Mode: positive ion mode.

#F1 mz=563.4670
57.0703:59[C4H9+] 111.0439:53[C6H7O2+] 153.0546:108[C8H9O3+] 181.0495:84[C9H9O4+] 191.1062:80[C12H15O2+] 209.1173:999[C12H17O3+] 210.1207:72 237.1121:937[C13H17O4+] 238.1154:58 293.1744:80[C17H25O4+]
Call: The ion is C35H63O5+. Estimated probability 0.98. tR 10.5 min.

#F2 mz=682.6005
55.0548:121[C4H7+] 57.0703:890[C4H9+] 67.0546:372[C5H7+] 69.0702:383[C5H9+] 71.0858:758[C5H11+] 81.0700:719[C6H9+] 83.0857:366[C6H11+] 85.1012:483[C6H13+] 93.0697:125[C7H9+] 95.0855:978[C7H11+] 97.1012:271[C7H13+] 109.1012:465[C8H13+] 111.1168:125[C8H15+] 121.1012:232[C9H13+] 123.1167:141[C9H15+] 127.1117:234[C8H15O+] 135.1168:193[C10H15+] 137.1325:141[C10H17+] 155.1430:462[C10H19O+] 369.3011:124[C22H41O4+] 383.3162:999[C23H43O4+] 384.3182:146 411.3475:186[C25H47O4+] 437.3636:252[C27H49O4+] 439.3784:223[C27H51O4+] 465.3943:299[C29H53O4+] 493.4252:762[C31H57O4+] 521.4568:207[C33H61O4+]
Call: [M+NH4]+ of TG 38:1, C41H76O6 (rule-based lipid annotation). tR 10.4 min.

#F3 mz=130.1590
57.0704:189[C4H9+] 74.0967:233[C4H12N+] 130.1591:999[C8H20N+ (precursor)]
Call: The ion is C8H20N+. Estimated probability 1.00. tR 10.8 min.

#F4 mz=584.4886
57.0340:100[C3H5O+] 57.0704:617[C4H9+] 59.0496:470[C3H7O+] 67.0546:316[C5H7+] 69.0701:240[C5H9+] 71.0495:942[C4H7O+] 71.0858:548[C5H11+] 79.0543:100[C6H7+] 81.0701:608[C6H9+] 83.0856:205[C6H11+] 85.0648:127[C5H9O+] 85.1014:253[C6H13+] 95.0855:561[C7H11+] 97.1012:231[C7H13+] 99.0806:229[C6H11O+] 109.1012:256[C8H13+] 121.1015:104[C9H13+] 127.1117:113[C8H15O+] 135.1169:252[C10H15+] 141.1275:214[C9H17O+] 155.1429:255[C10H19O+] 271.1901:223[C15H27O4+] 285.2060:999[C16H29O4+] 299.2210:907[C17H31O4+] 325.2380:207[C19H33O4+] 395.3154:467[C24H43O4+] 409.3311:232[C25H45O4+] 479.4102:668[C30H55O4+]
Call: Lipid: TG 31:1 (C34H62O6, [M+NH4]+). tR 10.4 min.

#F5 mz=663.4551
57.0703:526[C4H9+] 71.0494:59[C4H7O+] 71.0859:73[C5H11+] 81.0700:41[C6H9+] 85.1012:41[C6H13+] 95.0857:49[C7H11+] 147.1167:53[C11H15+] 327.0779:429[C18H16O4P+] 383.1406:609[C22H24O4P+] 384.1433:56 384.3185:49 406.2996:44 439.2030:731[C26H32O4P+] 440.2058:76 495.2656:999[C30H40O4P+] 496.2690:157 551.3283:487[C34H48O4P+] 552.3321:80 607.3907:197[C38H56O4P+]
Call: The ion is C42H64O4P+. Likely class: Organic phosphoric acids and derivatives. Estimated probability 1.00. tR 10.7 min.

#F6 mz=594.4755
57.0704:325[C4H9+] 67.0546:274[C5H7+] 69.0701:87[C5H9+] 71.0494:548[C4H7O+] 71.0858:407[C5H11+] 79.0545:125[C6H7+] 81.0700:379[C6H9+] 83.0857:85[C6H11+] 85.1013:138[C6H13+] 93.0700:266[C7H9+] 95.0856:374[C7H11+] 99.0805:163[C6H11O+] 107.0857:194[C8H11+] 109.1012:153[C8H13+] 121.1012:184[C9H13+] 127.1117:153[C8H15O+] 135.1168:272[C10H15+] 149.1328:72[C11H17+] 155.1431:245[C10H19O+] 261.2209:173[C18H29O+] 297.2056:309[C17H29O4+] 299.2213:999[C17H31O4+] 300.2235:80 405.2997:265[C25H41O4+] 407.3169:99[C25H43O4+] 433.3288:83 461.3612:124[C29H49O4+] 489.3937:250[C31H53O4+]
Call: Lipid: TG 32:3 (C35H60O6, [M+NH4]+). tR 10.0 min.

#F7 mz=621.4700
57.0704:535[C4H9+] 67.0545:155[C5H7+] 69.0702:176[C5H9+] 71.0493:117[C4H7O+] 71.0858:439[C5H11+] 79.0543:86[C6H7+] 81.0700:310[C6H9+] 83.0857:232[C6H11+] 85.1012:348[C6H13+] 95.0855:669[C7H11+] 97.1014:144[C7H13+] 109.1012:414[C8H13+] 121.1012:67[C9H13+] 123.1164:142[C9H15+] 127.0364:377[C4H8NaO3+] 137.1326:46[C10H17+] 183.1745:88[C12H23O+] 211.2053:78[C14H27O+] 299.2212:180[C17H31O4+] 327.2531:406[C19H35O4+] 355.2848:103[C21H39O4+] 365.2300:156[C19H34NaO5+] 393.2610:144[C21H38NaO5+] 421.2923:40[C23H42NaO5+] 495.4400:298 517.4229:366 518.4241:68 621.4700:999[C35H66NaO7+ (precursor)]
Call: C35H66NaO7+; most likely C35H66O7 as [M+Na]+. No structure assigned. Estimated probability 0.97. tR 10.4 min.

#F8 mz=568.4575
57.0704:372[C4H9+] 67.0546:176[C5H7+] 69.0703:72[C5H9+] 71.0495:323[C4H7O+] 71.0858:347[C5H11+] 79.0544:44[C6H7+] 81.0701:273[C6H9+] 83.0856:53[C6H11+] 93.0699:61[C7H9+] 95.0856:252[C7H11+] 99.0805:403[C6H11O+] 107.0856:51[C8H11+] 109.1012:202[C8H13+] 121.1011:68[C9H13+] 123.1169:51[C9H15+] 127.1118:332[C8H15O+] 133.1014:44[C10H13+] 161.1325:43[C12H17+] 245.2268:42[C18H29+] 263.2372:49[C18H31O+] 271.1902:999[C15H27O4+] 272.1936:80 407.3139:200[C25H43O4+] 435.3466:226[C27H47O4+] 463.3786:186[C29H51O4+]
Call: Lipid: TG 30:2 (C33H58O6, [M+NH4]+). tR 10.0 min.

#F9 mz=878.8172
55.0547:161[C4H7+] 57.0704:727[C4H9+] 67.0545:356[C5H7+] 69.0702:388[C5H9+] 71.0859:630[C5H11+] 81.0700:734[C6H9+] 83.0856:563[C6H11+] 85.1013:438[C6H13+] 93.0700:125[C7H9+] 95.0855:999[C7H11+] 97.1013:419[C7H13+] 107.0855:70[C8H11+] 109.1012:491[C8H13+] 111.1167:204[C8H15+] 121.1012:189[C9H13+] 123.1167:282[C9H15+] 135.1168:151[C10H15+] 137.1323:68[C10H17+] 149.1323:53[C11H17+] 265.2526:60[C18H33O+] 577.5175:646[C37H69O4+] 578.5263:263 579.5320:645 580.5348:144 605.5497:448[C39H73O4+] 606.5577:55
Call: Lipid: TG 52:1 (C55H104O6, [M+NH4]+). tR 10.5 min.

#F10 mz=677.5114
55.0548:220[C4H7+] 57.0703:513[C4H9+] 67.0546:604[C5H7+] 69.0702:405[C5H9+] 71.0494:828[C4H7O+] 71.0857:668[C5H11+] 79.0544:223[C6H7+] 81.0699:929[C6H9+] 83.0858:542[C6H11+] 85.1012:187[C6H13+] 91.0543:113[C7H7+] 93.0698:548[C7H9+] 95.0855:999[C7H11+] 97.1013:382[C7H13+] 107.0855:168[C8H11+] 109.1011:566[C8H13+] 121.1012:452[C9H13+] 123.1171:148[C9H15+] 135.1171:211[C10H15+] 261.2212:110[C18H29O+] 295.2262:204[C18H31O3+] 313.2753:130 381.3009:632[C23H41O4+] 382.3035:134 405.3000:409 421.2920:161 485.3039:154 486.3062:115
Call: Tentative composition C39H74KO6+. tR 10.8 min.

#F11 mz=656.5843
57.0704:934[C4H9+] 67.0547:313[C5H7+] 69.0703:144[C5H9+] 71.0858:713[C5H11+] 81.0701:582[C6H9+] 83.0857:113[C6H11+] 85.1014:564[C6H13+] 95.0857:999[C7H11+] 97.1011:90[C7H13+] 99.0804:101[C6H11O+] 109.1011:387[C8H13+] 112.9107:74 137.1328:105[C10H17+] 155.1429:168[C10H19O+] 383.3158:266[C23H43O4+] 411.3462:759[C25H47O4+] 439.3795:548[C27H51O4+] 440.3819:75 467.4087:382[C29H55O4+] 489.8559:74 532.6616:78
Call: [M+NH4]+ of TG 36:0, C39H74O6 (rule-based lipid annotation). tR 10.3 min.

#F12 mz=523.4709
55.0546:76[C4H7+] 57.0703:999[C4H9+] 67.0545:262[C5H7+] 69.0701:280[C5H9+] 71.0858:843[C5H11+] 81.0701:533[C6H9+] 83.0856:210[C6H11+] 85.1012:495[C6H13+] 95.0856:657[C7H11+] 97.1011:231[C7H13+] 109.1011:479[C8H13+] 123.1173:79[C9H15+] 164.1343:48 181.1555:56 211.2056:71[C14H27O+] 290.1861:47 523.4731:638[C33H63O4+ (precursor)]
Call: C33H63O4+; most likely C33H64O5 as [M+H-H2O]+. No structure assigned. Likely class: Glycerolipids. Estimated probability 0.94. tR 10.6 min.

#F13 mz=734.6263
55.0547:53[C4H7+] 57.0704:361[C4H9+] 67.0544:419[C5H7+] 69.0702:241[C5H9+] 71.0858:627[C5H11+] 72.0811:999 81.0701:395[C6H9+] 83.0857:185[C6H11+] 85.1010:68[C6H13+] 93.0699:90[C7H9+] 95.0856:534[C7H11+] 97.1011:163[C7H13+] 99.0803:464[C6H11O+] 105.0702:47[C8H9+] 107.0857:180[C8H11+] 109.1014:216[C8H13+] 121.1011:183[C9H13+] 123.1166:92[C9H15+] 133.1016:56[C10H13+] 135.1171:175[C10H15+] 161.1310:56 427.3557:47 435.3469:453[C27H47O4+] 436.3495:72 437.3619:470[C27H49O4+] 439.3774:155[C27H51O4+] 489.3923:47[C31H53O4+] 601.5160:59
Call: The ion is C45H84NO6+. Estimated probability 1.00. tR 10.8 min.

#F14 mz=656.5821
57.0704:313[C4H9+] 67.0546:93[C5H7+] 69.0702:79[C5H9+] 71.0494:371[C4H7O+] 71.0858:290[C5H11+] 81.0700:183[C6H9+] 83.0856:143[C6H11+] 85.1013:197[C6H13+] 95.0855:295[C7H11+] 97.1012:88[C7H13+] 109.1012:170[C8H13+] 123.1167:79[C9H15+] 239.2370:88[C16H31O+] 355.2845:145[C21H39O4+] 383.3157:999[C23H43O4+] 384.3190:130 411.3463:54[C25H47O4+] 551.5033:190[C35H67O4+]
Call: C39H78NO6+; most likely C39H74O6 as [M+NH4]+. No structure assigned. Likely class: Glycerolipids. Estimated probability 1.00. tR 10.8 min.

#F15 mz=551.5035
55.0545:52[C4H7+] 57.0703:999[C4H9+] 67.0545:194[C5H7+] 69.0702:261[C5H9+] 71.0858:784[C5H11+] 81.0700:372[C6H9+] 83.0856:269[C6H11+] 85.1012:506[C6H13+] 95.0856:643[C7H11+] 97.1012:228[C7H13+] 109.1010:328[C8H13+] 111.1170:61[C8H15+] 123.1165:124[C9H15+] 239.2365:62[C16H31O+] 298.3466:42 551.5032:592[C35H67O4+ (precursor)]
Call: The ion is C35H67O4+. Likely class: Glycerolipids. Estimated probability 1.00. tR 10.8 min.

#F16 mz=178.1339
68.0498:33[C4H6N+] 95.0854:37[C7H11+] 97.0767:35[C5H9N2+] 119.0489:72 120.0810:44[C8H10N+] 124.0864:47[C6H10N3+] 136.0866:278[C7H10N3+] 137.0711:40 137.0822:48 137.0966:32 137.1073:247[C8H13N2+] 150.1032:81[C8H12N3+] 161.0708:50 161.1071:82[C10H13N2+] 162.1024:65[C9H12N3+] 178.1342:999[C10H16N3+ (precursor)]
Call: Tentative composition C10H16N3+. Estimated probability 0.78. tR 10.6 min.

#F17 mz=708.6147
57.0704:869[C4H9+] 67.0546:531[C5H7+] 69.0702:289[C5H9+] 71.0858:507[C5H11+] 81.0700:889[C6H9+] 83.0855:306[C6H11+] 85.1012:424[C6H13+] 93.0699:207[C7H9+] 95.0855:832[C7H11+] 97.1012:270[C7H13+] 99.0804:192[C6H11O+] 107.0857:153[C8H11+] 109.1011:676[C8H13+] 111.1169:79[C8H15+] 121.1015:308[C9H13+] 123.1168:184[C9H15+] 127.1117:460[C8H15O+] 135.1169:251[C10H15+] 155.1431:183[C10H19O+] 409.3314:529[C25H45O4+] 411.3470:999[C25H47O4+] 412.3515:157 437.3604:209 463.3789:251[C29H51O4+] 465.3939:234[C29H53O4+] 491.4089:280[C31H55O4+] 519.4390:191[C33H59O4+] 547.4705:321[C35H63O4+]
Call: triacylglycerol; TG 40:2; C43H78O6; [M+NH4]+. tR 10.6 min.

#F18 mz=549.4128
57.0704:509[C4H9+] 67.0546:143[C5H7+] 69.0705:62[C5H9+] 71.0859:304[C5H11+] 81.0700:229[C6H9+] 83.0857:48[C6H11+] 85.1015:145[C6H13+] 95.0854:274[C7H11+] 97.1014:53[C7H13+] 99.0806:73[C6H11O+] 109.1012:163[C8H13+] 127.1116:245[C8H15O+] 155.1433:165[C10H19O+] 204.1883:33 298.9149:39 327.2518:146 349.2355:134[C19H34NaO4+] 355.2843:238[C21H39O4+] 377.2657:187[C21H38NaO4+] 383.3158:137[C23H43O4+] 397.4305:32 405.3014:111 411.3483:79[C25H47O4+] 549.4128:999[C31H58NaO6+ (precursor)]
Call: C31H58NaO6+; most likely C31H58O6 as [M+Na]+. No structure assigned. Estimated probability 1.00. tR 10.1 min.

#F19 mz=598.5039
57.0704:859[C4H9+] 67.0546:408[C5H7+] 69.0701:252[C5H9+] 71.0858:999[C5H11+] 81.0700:511[C6H9+] 83.0857:274[C6H11+] 85.1013:262[C6H13+] 93.0699:173[C7H9+] 95.0855:602[C7H11+] 97.1011:198[C7H13+] 99.0804:606[C6H11O+] 107.0854:194[C8H11+] 109.1013:343[C8H13+] 121.1011:136[C9H13+] 127.1117:442[C8H15O+] 135.1169:389[C10H15+] 155.1432:252[C10H19O+] 183.1745:122[C12H23O+] 299.2217:423[C17H31O4+] 327.2527:650[C19H35O4+] 353.2691:174[C21H37O4+] 355.2849:422[C21H39O4+] 381.2998:598[C23H41O4+] 409.3311:649[C25H45O4+] 410.3340:145 411.3479:233[C25H47O4+] 437.3612:515[C27H49O4+] 465.3938:673[C29H53O4+]
Call: Lipid: TG 32:1 (C35H64O6, [M+NH4]+). Sum composition; the individual chains are not resolved. tR 10.6 min.

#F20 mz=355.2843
57.0703:506[C4H9+] 59.0496:63[C3H7O+] 67.0546:157[C5H7+] 69.0701:179[C5H9+] 71.0495:999[C4H7O+] 71.0858:556[C5H11+] 73.0286:228[C3H5O2+] 81.0700:271[C6H9+] 83.0857:155[C6H11+] 85.1014:199[C6H13+] 89.0597:74 91.0574:51 95.0856:488[C7H11+] 97.1011:64[C7H13+] 99.0804:64[C6H11O+] 103.0755:601[C5H11O2+] 104.0789:80 109.1013:256[C8H13+] 111.1170:62[C8H15+] 123.1167:77[C9H15+] 211.2056:231[C14H27O+] 345.1700:46 355.2843:859[C21H39O4+ (precursor)]
Call: The ion is C21H39O4+. Likely class: Glycerolipids. Estimated probability 1.00. tR 10.3 min.

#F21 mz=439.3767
55.0547:48[C4H7+] 57.0704:927[C4H9+] 67.0546:205[C5H7+] 69.0702:165[C5H9+] 71.0858:999[C5H11+] 81.0700:502[C6H9+] 83.0855:171[C6H11+] 85.1013:556[C6H13+] 95.0855:805[C7H11+] 97.1011:60[C7H13+] 109.1011:338[C8H13+] 123.1167:56[C9H15+] 137.1324:67[C10H17+] 155.1429:336[C10H19O+] 211.2056:68[C14H27O+] 439.3777:660[C27H51O4+ (precursor)]
Call: C27H51O4+; most likely C27H52O5 as [M+H-H2O]+. No structure assigned. Likely class: Glycerolipids. Estimated probability 0.93. tR 10.5 min.

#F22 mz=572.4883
57.0704:795[C4H9+] 67.0546:130[C5H7+] 69.0702:66[C5H9+] 71.0494:626[C4H7O+] 71.0858:437[C5H11+] 81.0700:252[C6H9+] 83.0858:148[C6H11+] 85.1013:287[C6H13+] 95.0855:375[C7H11+] 97.1012:110[C7H13+] 99.0804:86[C6H11O+] 109.1011:289[C8H13+] 111.1168:55[C8H15+] 123.1168:81[C9H15+] 127.1117:427[C8H15O+] 137.1325:59[C10H17+] 155.1429:130[C10H19O+] 271.1902:999[C15H27O4+] 272.1932:103 299.2212:799[C17H31O4+] 300.2259:62 327.2525:185[C19H35O4+] 355.2837:160[C21H39O4+] 383.3156:310[C23H43O4+] 411.3469:443[C25H47O4+] 439.3778:77[C27H51O4+] 467.4094:593[C29H55O4+] 468.4105:105
Call: [M+NH4]+ of TG 30:0, C33H62O6 (rule-based lipid annotation). tR 10.7 min.

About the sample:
Source given for the study: food fermentation metagenome
Acquired on: Q Exactive
Preparation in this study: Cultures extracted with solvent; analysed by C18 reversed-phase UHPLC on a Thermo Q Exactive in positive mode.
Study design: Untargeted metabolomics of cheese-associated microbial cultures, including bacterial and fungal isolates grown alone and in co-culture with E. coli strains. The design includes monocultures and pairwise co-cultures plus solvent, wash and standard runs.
Method: C18 RP-UHPLC positive, Q Exactive
Dataset: cheese cultures - Jan 2018
